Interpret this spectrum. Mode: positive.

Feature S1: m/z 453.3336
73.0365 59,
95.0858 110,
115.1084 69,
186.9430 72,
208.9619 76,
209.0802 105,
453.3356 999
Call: Unassigned. RT 446 s.

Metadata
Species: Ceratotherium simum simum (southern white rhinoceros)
Acquired on: Q Exactive
Extract: methanol-water (1:1)
Material: feces
Health: healthy
Sex: male
Method: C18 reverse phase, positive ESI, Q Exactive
Data set: SD Zoo - Rhino fecal samples 2019
